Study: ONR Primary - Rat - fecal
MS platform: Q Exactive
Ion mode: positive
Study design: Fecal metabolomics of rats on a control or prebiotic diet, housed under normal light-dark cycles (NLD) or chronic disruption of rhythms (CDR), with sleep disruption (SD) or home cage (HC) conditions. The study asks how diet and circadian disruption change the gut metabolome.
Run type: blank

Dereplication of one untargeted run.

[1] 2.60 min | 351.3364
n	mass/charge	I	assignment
1	351.338	100	precursor
2	69.045	13	C3H5N2+
3	95.086	4	C7H11+
4	89.071	4	C3H9N2O+
5	81.070	3	C6H9+
6	71.061	3	C3H7N2+
7	109.101	3	C8H13+
8	67.055	2	C5H7+
9	72.045	2	C3H6NO+
10	83.086	2	C6H11+
11	97.101	2	C7H13+
12	69.070	1	C5H9+
13	55.055	1	C4H7+
14	57.070	1	C4H9+
15	101.060	1
16	135.117	1	C10H15+
17	323.982	1
18	141.102	1	C7H13N2O+
19	335.295	1
20	123.117	1	C9H15+
21	333.287	1
22	333.326	1	C22H41N2+ (H2O lost)
Assignment: Formula only (level 4): C22H42N2O, [M+H]+.

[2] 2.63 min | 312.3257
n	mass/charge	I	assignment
1	312.327	100	precursor
2	69.070	9	C5H9+
3	83.086	8	C6H11+
4	62.061	8	C2H8NO+
5	55.055	6	C4H7+
6	57.070	5	C4H9+
7	81.070	5	C6H9+
8	73.029	5
9	97.101	4	C7H13+
10	294.317	2
11	71.086	2	C5H11+
12	109.101	2	C8H13+
13	239.149	2
14	89.060	1
15	67.055	1	C5H7+
16	95.086	1	C7H11+
17	222.271	1
18	93.070	1	C7H9+
19	210.259	1
20	91.911	1
21	258.154	1
22	91.975	1
Assignment: Likely formula C20H41NO ([M+H]+, ion C20H42NO+).
Ranked candidates for C20H41NO [M+H]+: 2-[[(Z)-octadec-9-enyl]amino]ethanol, CCCCCCCCC=CCCCCCCCCNCCO: 0.46 | not listed: 0.54

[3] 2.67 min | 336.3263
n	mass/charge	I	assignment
1	95.086	100	C7H11+
2	81.070	81	C6H9+
3	319.299	59	C22H39O+ (NH3 lost)
4	109.101	57	C8H13+
5	69.070	54	C5H9+
6	83.086	51	C6H11+
7	97.101	46	C7H13+
8	336.328	39	precursor
9	67.055	36	C5H7+
10	123.117	35	C9H15+
11	301.289	32	C22H37+ (H2O + NH3 lost)
12	121.101	27	C9H13+
13	57.070	26	C4H9+
14	135.117	24	C10H15+
15	133.101	22	C10H13+
16	55.055	21	C4H7+
17	71.086	20	C5H11+
18	111.117	19	C8H15+
19	107.086	19	C8H11+
20	114.092	18	C6H12NO+
21	93.070	17	C7H9+
22	147.117	17	C11H15+
Assignment: Likely formula C22H41NO ([M+H]+, ion C22H42NO+).

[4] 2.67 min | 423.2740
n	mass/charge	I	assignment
1	89.060	100
2	133.086	41
3	71.086	25	C5H11+
4	57.070	24	C4H9+
5	177.112	11
6	423.269	10	precursor
7	85.101	10	C6H13+
8	239.147	8
9	109.101	8	C8H13+
10	97.101	8	C7H13+
11	69.045	7
12	407.339	7
13	91.911	7
14	69.070	6	C5H9+
15	83.086	6	C6H11+
16	95.086	6	C7H11+
17	377.803	6
18	133.101	5	C10H13+
19	81.070	5	C6H9+
20	175.178	5
21	74.947	5
22	233.999	5
Assignment: Likely formula C22H40O6 ([M+Na]+, ion C22H40NaO6+).

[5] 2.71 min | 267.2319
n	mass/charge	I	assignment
1	267.232	100	precursor
2	99.044	62	C5H7O2+
3	127.076	55	C7H11O2+
4	95.086	41	C7H11+
5	83.086	39	C6H11+
6	101.096	38	C6H13O+
7	69.070	38	C5H9+
8	167.143	36	C11H19O+
9	81.070	34	C6H9+
10	57.070	31	C4H9+
11	97.065	28	C6H9O+
12	155.107	28	C9H15O2+
13	109.101	26	C8H13+
14	85.029	24	C4H5O2+
15	71.086	23	C5H11+
16	85.101	23	C6H13+
17	55.055	21	C4H7+
18	97.101	19	C7H13+
19	67.055	17	C5H7+
20	123.116	16	C9H15+
21	93.070	10	C7H9+
22	249.222	9	C17H29O+ (H2O lost)
Assignment: The ion is C17H31O2+.

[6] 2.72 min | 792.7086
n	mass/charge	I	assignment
1	521.457	100	C33H61O4+
2	95.086	71	C7H11+
3	121.101	65	C9H13+
4	81.070	64	C6H9+
5	57.070	51	C4H9+
6	97.101	48	C7H13+
7	69.070	48	C5H9+
8	67.055	46	C5H7+
9	71.086	40	C5H11+
10	89.060	39
11	135.117	35	C10H15+
12	83.086	34	C6H11+
13	85.101	33	C6H13+
14	109.101	30	C8H13+
15	111.081	28	C7H11O+
16	55.055	27	C4H7+
17	93.070	27	C7H9+
18	107.085	25	C8H11+
19	311.259	15	C19H35O3+
20	123.117	15	C9H15+
21	547.472	15	C35H63O4+
22	149.133	12	C11H17+
Assignment: triacylglycerol; TG 46:2; C49H90O6; [M+NH4]+. Sum composition; the individual chains are not resolved.

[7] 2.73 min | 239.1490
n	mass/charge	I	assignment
1	89.060	100	C4H9O2+
2	133.086	39	C6H13O3+
3	95.086	15	C7H11+
4	81.070	8	C6H9+
5	57.070	8	C4H9+
6	71.086	6	C5H11+
7	69.070	5	C5H9+
8	67.055	5	C5H7+
9	109.101	5	C8H13+
10	119.086	4
11	71.050	3
12	101.046	3
13	123.117	3
14	86.019	3
15	69.045	3
Assignment: The ion is C10H23O6+. Likely class: Organooxygen compounds. Possibly formed in the source.

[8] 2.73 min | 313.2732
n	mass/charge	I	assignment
1	313.275	100	precursor
2	57.070	84	C4H9+
3	71.086	70	C5H11+
4	95.086	59	C7H11+
5	81.070	38	C6H9+
6	85.101	33	C6H13+
7	109.101	29	C8H13+
8	57.034	26	C3H5O+
9	83.086	25	C6H11+
10	69.070	24	C5H9+
11	67.055	21	C5H7+
12	156.102	14
13	97.101	11	C7H13+
14	107.086	10	C8H11+
15	55.055	8	C4H7+
16	123.117	7	C9H15+
17	182.191	7
18	164.202	7
19	99.081	6	C6H11O+
20	101.901	6
21	209.095	6
22	70.065	6
Assignment: The ion is C19H37O3+. Likely class: Glycerolipids.

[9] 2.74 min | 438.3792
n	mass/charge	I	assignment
1	89.060	100
2	133.086	58
3	57.070	29	C4H9+
4	71.086	27	C5H11+
5	239.149	22	C10H23O6+
6	85.101	19	C6H13+
7	421.354	12	C23H49O6+ (NH3 lost)
8	177.113	8
9	97.101	5	C7H13+
10	151.097	4
11	83.086	4
12	111.117	3
13	81.070	2
14	107.070	2
Assignment: Likely formula C23H48O6 ([M+NH4]+, ion C23H52NO6+). Likely class: Organooxygen compounds.
Ranked candidates for C23H48O6 [M+NH4]+: 2-[2-[2-[2-(2-tridecoxyethoxy)ethoxy]ethoxy]ethoxy]ethanol, CCCCCCCCCCCCCOCCOCCOCCOCCOCCO: 0.30 | not listed: 0.70

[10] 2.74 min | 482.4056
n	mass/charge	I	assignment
1	89.060	100
2	133.086	51
3	71.086	28	C5H11+
4	57.070	28	C4H9+
5	85.101	19	C6H13+
6	283.176	18	C12H27O7+
7	177.112	17
8	69.070	5	C5H9+
9	97.101	5	C7H13+
10	87.044	5	C4H7O2+
11	465.379	5	C25H53O7+ (NH3 lost)
12	83.086	5	C6H11+
13	81.070	4
14	404.860	4
15	95.086	4
16	415.949	3
17	67.055	3
18	195.124	3
19	153.127	3
20	168.929	3
Assignment: Likely formula C25H52O7 ([M+NH4]+, ion C25H56NO7+). Likely class: Organooxygen compounds.
Ranked candidates for C25H52O7 [M+NH4]+: CCCCCCCCCCCCCOCCOCCOCCOCCOCCOCCO: 0.30 | CC(C)CCCCCCCCCCOCCOCCOCCOCCOCCOCCO: 0.11 | not listed: 0.59

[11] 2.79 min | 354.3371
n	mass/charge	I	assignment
1	83.086	100	C6H11+
2	97.101	100	C7H13+
3	69.070	74	C5H9+
4	95.086	65	C7H11+
5	81.070	63	C6H9+
6	111.117	54	C8H15+
7	57.070	48	C4H9+
8	71.086	39	C5H11+
9	109.101	34	C8H13+
10	319.299	30	C22H39O+ (H2O + NH3 lost)
11	55.055	30	C4H7+
12	67.055	28	C5H7+
13	123.117	22	C9H15+
14	121.101	22	C9H13+
15	354.337	21	precursor
16	301.288	20
17	85.101	19	C6H13+
18	147.117	18
19	107.085	16	C8H11+
20	161.133	16
21	135.117	15	C10H15+
22	125.132	15	C9H17+
Assignment: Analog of FA 22:1 amide; mass difference +15.9949, +O. Likely C22H43NO2, observed as [M+H]+. Most simply an extra oxygen (hydroxylated or oxidized form), position undetermined. The scaffold is a hypothesis.

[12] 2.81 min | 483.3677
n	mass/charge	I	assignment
1	97.101	100	C7H13+
2	125.096	93	C8H13O+
3	483.370	82	precursor
4	83.086	61	C6H11+
5	189.112	60	C9H17O4+
6	57.070	52	C4H9+
7	95.086	46	C7H11+
8	71.086	41	C5H11+
9	81.070	29	C6H9+
10	227.129	28	C12H19O4+
11	67.055	28	C5H7+
12	55.055	27	C4H7+
13	85.102	26	C6H13+
14	69.070	22	C5H9+
15	109.101	21	C8H13+
16	89.060	17
17	107.086	15	C8H11+
18	135.081	8	C9H11O+
19	79.054	8	C6H7+
20	171.102	7	C9H15O3+
21	133.086	6
22	153.092	6	C9H13O2+
Assignment: Precursor ion composition C28H51O6+; no structure assigned.

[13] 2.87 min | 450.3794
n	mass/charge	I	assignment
1	103.039	100	C4H7O3+
2	163.097	81	C7H15O4+
3	87.044	78	C4H7O2+
4	89.060	78
5	59.050	71	C3H7O+
6	57.070	47	C4H9+
7	71.086	45	C5H11+
8	103.075	36	C5H11O2+
9	147.102	35	C7H15O3+
10	85.101	33	C6H13+
11	77.060	23	C3H9O2+
12	209.103	22	C8H17O6+
13	191.092	16	C8H15O5+
14	83.086	10	C6H11+
15	133.086	10
16	69.071	6	C5H9+
17	147.065	5	C6H11O4+
18	97.102	5	C7H13+
19	107.071	4	C4H11O3+
20	131.070	4
21	73.065	4
22	99.117	3
Assignment: Likely formula C24H48O6 ([M+NH4]+, ion C24H52NO6+).
Ranked candidates for C24H48O6 [M+NH4]+: 2-[2-[2-(2-hexadecoxyethoxy)ethoxy]ethoxy]acetic acid, CCCCCCCCCCCCCCCCOCCOCCOCCOCC(=O)O: 0.14 | CCCCCCCCCCCCCCCCOC(=O)COCCOCCOCCO (in silico): 0.04 | not listed: 0.82

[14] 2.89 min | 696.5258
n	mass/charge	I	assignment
1	103.039	100	C4H7O3+
2	89.060	41	C4H9O2+
3	97.101	23	C7H13+
4	133.086	20	C6H13O3+
5	87.044	19	C4H7O2+
6	69.070	18	C5H9+
7	83.086	14	C6H11+
8	57.070	12	C4H9+
9	95.086	11	C7H11+
10	111.117	11	C8H15+
11	81.070	10	C6H9+
12	147.065	9	C6H11O4+
13	59.050	8	C3H7O+
14	109.101	8	C8H13+
15	103.075	7	C5H11O2+
16	71.086	6	C5H11+
17	177.112	6	C8H17O4+
18	131.070	6	C6H11O3+
19	117.091	6	C6H13O2+
20	55.055	5	C4H7+
21	67.055	4	C5H7+
22	235.118	4	C10H19O6+
Assignment: Likely formula C36H70O11 ([M+NH4]+, ion C36H74NO11+). Likely class: Carboxylic acids and derivatives.
Ranked candidates for C36H70O11 [M+NH4]+: CCCCCCCCC=CCCCCCCCCOCCOCCOCCOCCOCCOCCOCCOCCOCC(=O)O (in silico): 0.17 | not listed: 0.83

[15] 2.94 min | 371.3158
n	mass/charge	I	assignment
1	129.055	100	C6H9O3+
2	147.065	93	C6H11O4+
3	111.044	77	C6H7O2+
4	101.060	66	C5H9O2+
5	71.086	31	C5H11+
6	57.070	24	C4H9+
7	55.055	9	C4H7+
8	83.049	8	C5H7O+
9	89.060	7
10	91.058	4
11	130.058	3
12	148.069	3
Assignment: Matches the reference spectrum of Di(2-ethylhexyl) adipate. Formula C22H42O4, ion [M+H]+, structure CCCCC(CC)COC(=O)CCCCC(=O)OCC(CC)CCCC. (Lipids and lipid-like molecules / Fatty Acyls)

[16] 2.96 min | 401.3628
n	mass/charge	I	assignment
1	89.060	100
2	151.097	28	C6H15O4+
3	97.101	27	C7H13+
4	69.070	25	C5H9+
5	83.086	24	C6H11+
6	133.086	21
7	111.117	12	C8H15+
8	57.070	12	C4H9+
9	55.055	10	C4H7+
10	71.086	7	C5H11+
11	81.070	5	C6H9+
12	95.086	5	C7H11+
13	85.101	5	C6H13+
14	107.070	4	C4H11O3+
15	109.101	3
16	87.044	3
17	67.055	2
18	125.133	2
Assignment: Likely formula C24H48O4 ([M+H]+, ion C24H49O4+). Likely class: Organooxygen compounds.
Ranked candidates for C24H48O4 [M+H]+: 2-[2-[2-[(Z)-octadec-9-enoxy]ethoxy]ethoxy]ethanol, CCCCCCCCC=CCCCCCCCCOCCOCCOCCO: 0.30 | not listed: 0.70

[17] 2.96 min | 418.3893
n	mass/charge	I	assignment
1	89.060	100
2	151.097	58	C6H15O4+
3	133.086	26
4	97.101	24	C7H13+
5	83.086	19	C6H11+
6	69.070	18	C5H9+
7	57.070	15	C4H9+
8	111.117	13	C8H15+
9	71.086	10	C5H11+
10	85.101	8	C6H13+
11	55.055	7	C4H7+
12	95.085	7	C7H11+
13	81.070	7	C6H9+
14	107.071	5	C4H11O3+
15	311.296	4
16	125.133	3
17	67.055	3
18	109.101	3
Assignment: Likely formula C24H48O4 ([M+NH4]+, ion C24H52NO4+). Likely class: Organooxygen compounds.
Ranked candidates for C24H48O4 [M+NH4]+: 2-[2-[2-[(Z)-octadec-9-enoxy]ethoxy]ethoxy]ethanol, CCCCCCCCC=CCCCCCCCCOCCOCCOCCO: 0.30 | not listed: 0.70

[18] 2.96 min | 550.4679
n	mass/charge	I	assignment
1	89.060	100
2	133.086	41
3	83.086	26	C6H11+
4	97.101	22	C7H13+
5	69.070	19	C5H9+
6	57.070	19	C4H9+
7	71.086	19	C5H11+
8	95.086	14	C7H11+
9	111.117	11	C8H15+
10	81.070	9	C6H9+
11	109.101	6	C8H13+
12	177.112	5
13	87.044	5	C4H7O2+
14	55.055	5	C4H7+
15	67.055	4	C5H7+
16	533.437	4
17	125.132	4
18	85.101	4
19	283.177	3
20	123.117	3
21	126.140	3
22	296.327	3
Assignment: Likely formula C30H60O7 ([M+NH4]+, ion C30H64NO7+). Likely class: Organooxygen compounds.
Ranked candidates for C30H60O7 [M+NH4]+: CCCCCCCCC=CCCCCCCCCOCCOCCOCCOCCOCCOCCO: 0.30 | not listed: 0.70

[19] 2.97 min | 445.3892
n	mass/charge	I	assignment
1	89.060	100
2	133.086	45
3	69.070	27	C5H9+
4	97.102	26	C7H13+
5	83.086	21	C6H11+
6	91.058	20
7	195.124	18	C8H19O5+
8	359.030	18
9	57.070	15	C4H9+
10	167.056	13
11	95.086	12	C7H11+
12	81.070	10	C6H9+
13	73.047	10
14	111.117	10	C8H15+
15	55.055	9	C4H7+
16	177.113	5
17	85.102	5	C6H13+
18	151.097	4	C6H15O4+
19	71.086	4	C5H11+
20	73.029	4	C3H5O2+
21	107.070	4	C4H11O3+
22	109.102	4
Assignment: Likely formula C26H52O5 ([M+H]+, ion C26H53O5+). Likely class: Organooxygen compounds.
Ranked candidates for C26H52O5 [M+H]+: 2-[2-[2-(2-octadec-9-enoxyethoxy)ethoxy]ethoxy]ethanol, CCCCCCCCC=CCCCCCCCCOCCOCCOCCOCCO: 0.30 | not listed: 0.70

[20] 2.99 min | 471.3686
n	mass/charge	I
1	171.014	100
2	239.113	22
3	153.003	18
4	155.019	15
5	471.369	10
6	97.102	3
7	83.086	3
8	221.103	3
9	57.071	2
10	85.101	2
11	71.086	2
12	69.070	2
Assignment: No annotation.

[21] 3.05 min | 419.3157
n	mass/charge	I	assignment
1	71.086	100	C5H11+
2	149.023	75	C8H5O3+
3	85.102	60	C6H13+
4	57.070	46	C4H9+
5	89.060	28
6	97.101	7	C7H13+
7	151.097	6	C6H15O4+
8	69.070	6	C5H9+
9	393.034	6
10	373.082	6
11	127.001	5
12	183.106	5
13	72.089	4
Assignment: The ion is C26H43O4+. Likely class: Benzene and substituted derivatives.

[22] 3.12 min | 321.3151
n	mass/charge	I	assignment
1	321.315	100	precursor
2	69.070	57	C5H9+
3	95.085	56	C7H11+
4	97.101	54	C7H13+
5	81.070	51	C6H9+
6	83.086	48	C6H11+
7	109.102	38	C8H13+
8	303.306	30	C22H39+ (H2O lost)
9	67.055	27	C5H7+
10	57.071	16	C4H9+
11	111.117	16	C8H15+
12	121.102	15	C9H13+
13	135.117	15	C10H15+
14	71.086	13	C5H11+
15	55.055	12	C4H7+
16	123.117	12	C9H15+
17	299.062	10
18	149.133	8	C11H17+
19	91.089	7
20	93.071	7	C7H9+
21	291.973	7
22	107.085	7	C8H11+
Assignment: The ion is C22H41O+. Likely class: Fatty Acyls.

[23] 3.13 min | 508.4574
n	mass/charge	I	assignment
1	89.060	100
2	71.086	90	C5H11+
3	57.070	70	C4H9+
4	133.086	50
5	85.101	47	C6H13+
6	59.050	35	C3H7O+
7	117.091	21	C6H13O2+
8	97.102	11	C7H13+
9	81.070	9	C6H9+
10	239.151	8
11	69.070	8	C5H9+
12	91.912	7
13	99.117	6	C7H15+
14	109.101	6	C8H13+
15	503.151	5
16	87.045	5	C4H7O2+
17	83.086	5	C6H11+
18	312.349	5
19	355.883	5
20	296.999	5
21	68.953	4
Assignment: Likely formula C28H58O6 ([M+NH4]+, ion C28H62NO6+). Likely class: Organooxygen compounds.
Ranked candidates for C28H58O6 [M+NH4]+: 2-[2-[2-[2-(2-octadecoxyethoxy)ethoxy]ethoxy]ethoxy]ethanol, CCCCCCCCCCCCCCCCCCOCCOCCOCCOCCOCCO: 0.30 | not listed: 0.70

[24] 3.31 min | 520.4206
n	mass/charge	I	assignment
1	103.039	100	C4H7O3+
2	89.060	50
3	133.086	29
4	97.101	27	C7H13+
5	103.075	27	C5H11O2+
6	87.044	21	C4H7O2+
7	69.070	21	C5H9+
8	83.086	20	C6H11+
9	207.123	18	C9H19O5+
10	59.050	16	C3H7O+
11	95.086	15	C7H11+
12	131.070	14	C6H11O3+
13	121.086	14	C5H13O3+
14	111.117	13	C8H15+
15	109.101	13	C8H13+
16	81.070	12	C6H9+
17	57.070	11	C4H9+
18	147.065	11	C6H11O4+
19	253.129	11	C10H21O7+
20	71.086	8	C5H11+
21	55.055	8	C4H7+
22	195.123	7	C8H19O5+
Assignment: Likely formula C28H54O7 ([M+NH4]+, ion C28H58NO7+).

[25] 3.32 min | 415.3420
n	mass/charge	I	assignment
1	103.039	100	C4H7O3+
2	87.044	52	C4H7O2+
3	89.060	38
4	119.070	38	C5H11O3+
5	97.101	31	C7H13+
6	107.070	28	C4H11O3+
7	83.086	25	C6H11+
8	69.070	23	C5H9+
9	57.070	17	C4H9+
10	147.065	15	C6H11O4+
11	95.086	14	C7H11+
12	71.086	13	C5H11+
13	111.117	12	C8H15+
14	55.055	12	C4H7+
15	81.070	11	C6H9+
16	59.050	11	C3H7O+
17	165.076	10	C6H13O5+
18	109.102	9	C8H13+
19	103.076	9	C5H11O2+
20	67.055	4
21	85.102	3
22	317.004	2
Assignment: Likely formula C24H46O5 ([M+H]+, ion C24H47O5+).
Ranked candidates for C24H46O5 [M+H]+: 2-[2-(2-octadec-9-enoxyethoxy)ethoxy]acetic acid, CCCCCCCCC=CCCCCCCCCOCCOCCOCC(=O)O: 0.20 | not listed: 0.80
